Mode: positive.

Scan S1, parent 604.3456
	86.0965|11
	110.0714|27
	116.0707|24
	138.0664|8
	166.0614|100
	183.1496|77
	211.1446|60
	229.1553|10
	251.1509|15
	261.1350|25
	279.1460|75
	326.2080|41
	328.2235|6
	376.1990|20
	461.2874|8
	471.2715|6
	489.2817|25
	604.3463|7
Likely formula C29H45N7O7 ([M+H]+, ion C29H46N7O7+). Estimated probability 0.96. RT = 5.0 min.
Peak assignments: 86.0965 = C5H12N+; 110.0714 = C5H8N3+; 116.0707 = C5H10NO2+; 138.0664 = C6H8N3O+; 166.0614 = C7H8N3O2+; 183.1496 = C10H19N2O+; 211.1446 = C11H19N2O2+; 229.1553 = C11H21N2O3+; 251.1509 = C12H19N4O2+; 261.1350 = C13H17N4O2+; 279.1460 = C13H19N4O3+; 376.1990 = C18H26N5O4+; 461.2874 = C23H37N6O4+; 471.2715 = C24H35N6O4+; 489.2817 = C24H37N6O5+; 604.3463 = C29H46N7O7+ precursor

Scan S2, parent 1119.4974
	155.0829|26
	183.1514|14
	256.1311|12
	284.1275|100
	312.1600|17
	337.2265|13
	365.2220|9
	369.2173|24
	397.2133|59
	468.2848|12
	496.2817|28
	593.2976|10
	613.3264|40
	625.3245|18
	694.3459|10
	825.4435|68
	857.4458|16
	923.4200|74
No annotation. RT = 5.1 min

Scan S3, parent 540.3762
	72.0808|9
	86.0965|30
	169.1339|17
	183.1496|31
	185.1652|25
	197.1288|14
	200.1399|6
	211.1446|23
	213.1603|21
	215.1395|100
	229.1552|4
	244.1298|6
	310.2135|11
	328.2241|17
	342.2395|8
Likely formula C27H49N5O6 ([M+H]+, ion C27H50N5O6+). Estimated probability 0.98. RT = 5.1 min.
Peak assignments: 72.0808 = C4H10N+; 86.0965 = C5H12N+; 169.1339 = C9H17N2O+; 183.1496 = C10H19N2O+; 185.1652 = C10H21N2O+; 197.1288 = C10H17N2O2+; 200.1399 = C9H18N3O2+; 211.1446 = C11H19N2O2+; 213.1603 = C11H21N2O2+; 215.1395 = C10H19N2O3+; 229.1552 = C11H21N2O3+; 244.1298 = C10H18N3O4+; 310.2135 = C16H28N3O3+; 328.2241 = C16H30N3O4+; 342.2395 = C17H32N3O4+

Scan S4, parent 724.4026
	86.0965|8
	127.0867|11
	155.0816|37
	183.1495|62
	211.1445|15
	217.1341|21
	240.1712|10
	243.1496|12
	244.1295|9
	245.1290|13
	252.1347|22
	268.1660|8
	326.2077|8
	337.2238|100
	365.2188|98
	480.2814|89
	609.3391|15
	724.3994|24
Likely formula C37H53N7O8 ([M+H]+, ion C37H54N7O8+). Likely class: Polypeptides. Estimated probability 0.96. RT = 4.9 min.
Peak assignments: 86.0965 = C5H12N+; 127.0867 = C6H11N2O+; 155.0816 = C7H11N2O2+; 183.1495 = C10H19N2O+; 211.1445 = C11H19N2O2+; 217.1341 = C13H17N2O+; 240.1712 = C12H22N3O2+; 243.1496 = C15H19N2O+; 244.1295 = C10H18N3O4+; 245.1290 = C14H17N2O2+; 252.1347 = C12H18N3O3+; 268.1660 = C13H22N3O3+; 337.2238 = C17H29N4O3+; 365.2188 = C18H29N4O4+; 480.2814 = C23H38N5O6+; 609.3391 = C32H45N6O6+; 724.3994 = C37H54N7O8+ precursor
Candidates for C37H53N7O8 [M+H]+, with the chance of each: CCC(C)C(NC(=O)C1CCCN1C(=O)CNC(=O)C1CCCN1C(=O)C(Cc1ccccc1)NC(=O)C1CCCN1)C(=O)N1CCCC1C(=O)O (in silico) (0.15); CC(C)CC(NC(=O)C1CCCN1C(=O)CNC(=O)C1CCCN1C(=O)C(Cc1ccccc1)NC(=O)C1CCCN1)C(=O)N1CCCC1C(=O)O (in silico) (0.03); not listed (0.82)

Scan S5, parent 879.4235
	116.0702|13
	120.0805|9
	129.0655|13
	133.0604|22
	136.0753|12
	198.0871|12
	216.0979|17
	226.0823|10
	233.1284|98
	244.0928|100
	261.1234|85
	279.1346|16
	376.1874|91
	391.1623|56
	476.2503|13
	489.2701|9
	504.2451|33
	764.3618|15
Likely formula C43H58N8O12 ([M+H]+, ion C43H59N8O12+). Estimated probability 0.94. RT = 5.0 min.
Peak assignments: 116.0702 = C5H10NO2+; 120.0805 = C8H10N+; 129.0655 = C5H9N2O2+; 133.0604 = C4H9N2O3+; 136.0753 = C8H10NO+; 198.0871 = C8H12N3O3+; 216.0979 = C8H14N3O4+; 226.0823 = C9H12N3O4+; 233.1284 = C13H17N2O2+; 244.0928 = C9H14N3O5+; 261.1234 = C14H17N2O3+

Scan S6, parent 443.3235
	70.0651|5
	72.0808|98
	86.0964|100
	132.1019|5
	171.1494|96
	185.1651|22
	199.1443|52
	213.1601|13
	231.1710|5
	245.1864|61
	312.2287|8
Likely formula C22H42N4O5 ([M+H]+, ion C22H43N4O5+). Estimated probability 1.00. RT = 4.9 min.
Peak assignments: 70.0651 = C4H8N+; 72.0808 = C4H10N+; 86.0964 = C5H12N+; 132.1019 = C6H14NO2+; 171.1494 = C9H19N2O+; 185.1651 = C10H21N2O+; 199.1443 = C10H19N2O2+; 213.1601 = C11H21N2O2+; 231.1710 = C11H23N2O3+; 245.1864 = C12H25N2O3+; 312.2287 = C16H30N3O3+

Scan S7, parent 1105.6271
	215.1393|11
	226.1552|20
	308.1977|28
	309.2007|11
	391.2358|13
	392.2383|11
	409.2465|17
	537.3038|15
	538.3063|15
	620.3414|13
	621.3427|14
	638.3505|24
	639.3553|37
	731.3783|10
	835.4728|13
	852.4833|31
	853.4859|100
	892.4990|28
Unknown. RT = 5.1 min

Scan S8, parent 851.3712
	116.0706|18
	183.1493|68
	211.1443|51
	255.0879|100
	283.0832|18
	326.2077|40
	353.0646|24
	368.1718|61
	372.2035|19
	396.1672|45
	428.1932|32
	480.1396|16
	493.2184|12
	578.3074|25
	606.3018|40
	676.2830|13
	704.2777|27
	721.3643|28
Unassigned. RT = 5.0 min

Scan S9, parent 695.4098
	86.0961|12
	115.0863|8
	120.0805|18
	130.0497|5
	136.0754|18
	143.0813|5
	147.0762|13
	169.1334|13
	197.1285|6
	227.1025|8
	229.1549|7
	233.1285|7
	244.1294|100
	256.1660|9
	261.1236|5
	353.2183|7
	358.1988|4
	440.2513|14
Likely formula C32H54N8O9 ([M+H]+, ion C32H55N8O9+). Estimated probability 0.96. RT = 5.0 min.
Peak assignments: 86.0961 = C5H12N+; 115.0863 = C5H11N2O+; 120.0805 = C8H10N+; 130.0497 = C5H8NO3+; 136.0754 = C8H10NO+; 143.0813 = C6H11N2O2+; 147.0762 = C5H11N2O3+; 169.1334 = C9H17N2O+; 197.1285 = C10H17N2O2+; 227.1025 = C10H15N2O4+; 229.1549 = C11H21N2O3+; 233.1285 = C13H17N2O2+; 244.1294 = C10H18N3O4+; 256.1660 = C12H22N3O3+; 261.1236 = C14H17N2O3+; 440.2513 = C20H34N5O6+

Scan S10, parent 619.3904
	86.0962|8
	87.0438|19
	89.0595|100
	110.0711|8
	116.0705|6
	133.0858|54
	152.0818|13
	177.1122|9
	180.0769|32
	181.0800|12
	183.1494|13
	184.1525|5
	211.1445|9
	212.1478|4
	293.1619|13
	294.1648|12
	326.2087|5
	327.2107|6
Ion formula C28H59O14+; adduct and structure open. Another ion of the same compound would help confirm this. Estimated probability 0.93. RT = 5.0 min.
Peak assignments: 87.0438 = C4H7O2+; 89.0595 = C4H9O2+; 177.1122 = C8H17O4+; 327.2107 = C25H27+

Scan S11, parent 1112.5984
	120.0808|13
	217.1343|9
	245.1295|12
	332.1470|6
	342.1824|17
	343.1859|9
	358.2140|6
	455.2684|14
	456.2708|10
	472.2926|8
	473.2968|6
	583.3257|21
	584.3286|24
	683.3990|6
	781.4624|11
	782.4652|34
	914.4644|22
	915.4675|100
Unassigned. RT = 5.0 min

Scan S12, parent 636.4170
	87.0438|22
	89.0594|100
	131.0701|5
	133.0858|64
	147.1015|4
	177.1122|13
Likely formula C28H58O14 ([M+NH4]+, ion C28H62NO14+). Estimated probability 0.93. RT = 5.0 min.
Peak assignments: 87.0438 = C4H7O2+; 89.0594 = C4H9O2+; 131.0701 = C6H11O3+; 147.1015 = C7H15O3+; 177.1122 = C8H17O4+
Candidates for C28H58O14 [M+NH4]+, with the chance of each: CCOCCOCCOCCOCCOCCOCCOCCOCCOCCOCCOCCOCCOCCO (0.19); OCCOCCOCCOCCOCCOCCOCCCCOCCOCCOCCOCCOCCOCCO (in silico) (0.13); not listed (0.68)

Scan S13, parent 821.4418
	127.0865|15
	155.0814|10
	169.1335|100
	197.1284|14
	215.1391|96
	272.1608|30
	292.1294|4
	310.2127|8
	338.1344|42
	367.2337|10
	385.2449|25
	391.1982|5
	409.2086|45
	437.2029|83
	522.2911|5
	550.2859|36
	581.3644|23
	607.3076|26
Likely formula C38H60N8O12 ([M+H]+, ion C38H61N8O12+). Estimated probability 0.92. RT = 5.0 min.
Peak assignments: 127.0865 = C6H11N2O+; 155.0814 = C7H11N2O2+; 169.1335 = C9H17N2O+; 197.1284 = C10H17N2O2+; 215.1391 = C10H19N2O3+; 310.2127 = C16H28N3O3+; 338.1344 = C15H20N3O6+; 607.3076 = C28H43N6O9+
Candidates for C38H60N8O12 [M+H]+, with the chance of each: CC(C)CC(NC(=O)C(NC(=O)C1CCCN1C(=O)C(CCC(=O)O)NC(=O)C1CCC(=O)N1)C(C)C)C(=O)NCC(=O)N1CCCC1C(=O)NC(C(=O)O)C(C)C (in silico) (0.20); not listed (0.80)

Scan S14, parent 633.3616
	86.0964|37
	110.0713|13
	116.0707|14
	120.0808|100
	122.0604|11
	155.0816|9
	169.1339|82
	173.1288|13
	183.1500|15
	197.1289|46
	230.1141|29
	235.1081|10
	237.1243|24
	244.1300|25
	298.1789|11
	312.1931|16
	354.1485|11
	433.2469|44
Likely formula C31H48N6O8 ([M+H]+, ion C31H49N6O8+). Estimated probability 0.96. RT = 4.9 min.
Peak assignments: 86.0964 = C5H12N+; 110.0713 = C5H8N3+; 116.0707 = C5H10NO2+; 120.0808 = C8H10N+; 122.0604 = C7H8NO+; 155.0816 = C7H11N2O2+; 169.1339 = C9H17N2O+; 173.1288 = C8H17N2O2+; 183.1500 = C10H19N2O+; 197.1289 = C10H17N2O2+; 230.1141 = C9H16N3O4+; 235.1081 = C12H15N2O3+; 237.1243 = C12H17N2O3+; 244.1300 = C10H18N3O4+; 433.2469 = C24H35NO6+•

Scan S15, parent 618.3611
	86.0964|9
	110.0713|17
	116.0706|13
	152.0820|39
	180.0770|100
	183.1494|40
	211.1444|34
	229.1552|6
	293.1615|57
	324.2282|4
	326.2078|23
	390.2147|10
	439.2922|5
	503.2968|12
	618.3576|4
Likely formula C30H47N7O7 ([M+H]+, ion C30H48N7O7+). Estimated probability 0.99. RT = 5.0 min.
Peak assignments: 86.0964 = C5H12N+; 110.0713 = C5H8N3+; 116.0706 = C5H10NO2+; 152.0820 = C7H10N3O+; 180.0770 = C8H10N3O2+; 183.1494 = C10H19N2O+; 211.1444 = C11H19N2O2+; 229.1552 = C11H21N2O3+; 293.1615 = C14H21N4O3+; 324.2282 = C17H30N3O3+; 390.2147 = C19H28N5O4+; 439.2922 = C22H39N4O5+; 503.2968 = C25H39N6O5+; 618.3576 = C30H48N7O7+ precursor

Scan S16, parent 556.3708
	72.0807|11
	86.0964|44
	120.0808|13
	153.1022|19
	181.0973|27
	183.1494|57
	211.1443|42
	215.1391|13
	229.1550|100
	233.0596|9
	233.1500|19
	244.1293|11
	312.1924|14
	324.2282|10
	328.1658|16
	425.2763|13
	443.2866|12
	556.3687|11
Likely formula C27H49N5O7 ([M+H]+, ion C27H50N5O7+). Estimated probability 0.99. RT = 5.0 min.
Peak assignments: 72.0807 = C4H10N+; 86.0964 = C5H12N+; 120.0808 = C8H10N+; 153.1022 = C8H13N2O+; 181.0973 = C9H13N2O2+; 183.1494 = C10H19N2O+; 211.1443 = C11H19N2O2+; 215.1391 = C10H19N2O3+; 229.1550 = C11H21N2O3+; 233.0596 = C16H9O2+; 233.1500 = C10H21N2O4+; 244.1293 = C10H18N3O4+; 312.1924 = C15H26N3O4+; 324.2282 = C17H30N3O3+; 425.2763 = C21H37N4O5+; 443.2866 = C21H39N4O6+; 556.3687 = C27H50N5O7+ precursor

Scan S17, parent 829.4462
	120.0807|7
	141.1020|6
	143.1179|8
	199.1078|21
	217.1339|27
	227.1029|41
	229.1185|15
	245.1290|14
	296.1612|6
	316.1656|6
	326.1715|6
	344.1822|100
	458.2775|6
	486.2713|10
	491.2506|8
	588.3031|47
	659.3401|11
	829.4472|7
Likely formula C40H60N8O11 ([M+H]+, ion C40H61N8O11+). Estimated probability 0.93. RT = 4.9 min.
Peak assignments: 120.0807 = C8H10N+; 141.1020 = C7H13N2O+; 143.1179 = C7H15N2O+; 199.1078 = C9H15N2O3+; 217.1339 = C13H17N2O+; 227.1029 = C10H15N2O4+; 229.1185 = C10H17N2O4+; 245.1290 = C14H17N2O2+; 316.1656 = C17H22N3O3+; 588.3031 = C29H42N5O8+; 829.4472 = C40H61N8O11+ precursor

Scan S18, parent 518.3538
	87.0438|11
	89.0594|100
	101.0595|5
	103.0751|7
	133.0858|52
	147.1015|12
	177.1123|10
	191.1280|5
Likely formula C23H48O11 ([M+NH4]+, ion C23H52NO11+). Estimated probability 0.97. RT = 5.1 min.
Peak assignments: 87.0438 = C4H7O2+; 89.0594 = C4H9O2+; 101.0595 = C5H9O2+; 103.0751 = C5H11O2+; 147.1015 = C7H15O3+; 177.1123 = C8H17O4+; 191.1280 = C9H19O4+

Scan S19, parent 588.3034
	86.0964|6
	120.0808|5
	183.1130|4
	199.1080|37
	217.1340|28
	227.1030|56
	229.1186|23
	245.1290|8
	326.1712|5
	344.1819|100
Likely formula C29H41N5O8 ([M+H]+, ion C29H42N5O8+). Likely class: Polypeptides. Estimated probability 0.97. RT = 4.9 min.
Peak assignments: 86.0964 = C5H12N+; 120.0808 = C8H10N+; 183.1130 = C9H15N2O2+; 199.1080 = C9H15N2O3+; 217.1340 = C13H17N2O+; 227.1030 = C10H15N2O4+; 229.1186 = C10H17N2O4+; 245.1290 = C14H17N2O2+; 326.1712 = C15H24N3O5+; 344.1819 = C15H26N3O6+
Candidates for C29H41N5O8 [M+H]+, with the chance of each: CC(C)C(NC(=O)C(CCC(=O)O)NC(=O)C1CCCN1C(=O)C(Cc1ccccc1)NC(=O)C1CCCN1)C(=O)O (in silico) (0.18); CC(C)C(NC(=O)C(CCC(=O)O)NC(=O)C1CCCN1C(=O)C1CCCN1C(=O)C(N)Cc1ccccc1)C(=O)O (in silico) (0.03); not listed (0.79)

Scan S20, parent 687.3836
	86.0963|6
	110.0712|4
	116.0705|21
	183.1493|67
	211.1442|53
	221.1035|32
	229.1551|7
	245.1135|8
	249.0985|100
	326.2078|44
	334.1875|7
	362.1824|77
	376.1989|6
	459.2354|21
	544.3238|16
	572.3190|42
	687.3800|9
Likely formula C33H50N8O8 ([M+H]+, ion C33H51N8O8+). Estimated probability 0.97. RT = 4.9 min.
Peak assignments: 86.0963 = C5H12N+; 110.0712 = C5H8N3+; 116.0705 = C5H10NO2+; 183.1493 = C10H19N2O+; 211.1442 = C11H19N2O2+; 221.1035 = C10H13N4O2+; 229.1551 = C11H21N2O3+; 249.0985 = C11H13N4O3+; 376.1989 = C18H26N5O4+; 459.2354 = C22H31N6O5+; 544.3238 = C27H42N7O5+; 572.3190 = C28H42N7O6+; 687.3800 = C33H51N8O8+ precursor
Candidates for C33H50N8O8 [M+H]+, with the chance of each: CC(C)CC(NC(=O)C1CCCN1C(=O)C(CC(C)C)NC(=O)C(Cc1cnc[nH]1)NC(=O)C1CCC(=O)N1)C(=O)N1CCCC1C(=O)O (in silico) (0.07); CCC(C)C(NC(=O)C1CCCN1C(=O)C(CC(C)C)NC(=O)C(Cc1cnc[nH]1)NC(=O)C1CCC(=O)N1)C(=O)N1CCCC1C(=O)O (in silico) (0.05); not listed (0.88)

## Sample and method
Sample origin: Escherichia coli
Instrument: Orbitrap ID-X
Study design: Lasso peptide biosynthetic gene clusters were expressed in heterologous hosts (Burkholderia, Escherichia coli, Streptomyces coelicolor). Cultures were grown in different media and extracted with several methods, with empty-vector strains as controls.
Method: Orbitrap ID-X LC-MS/MS
Extract: XAD resin
Data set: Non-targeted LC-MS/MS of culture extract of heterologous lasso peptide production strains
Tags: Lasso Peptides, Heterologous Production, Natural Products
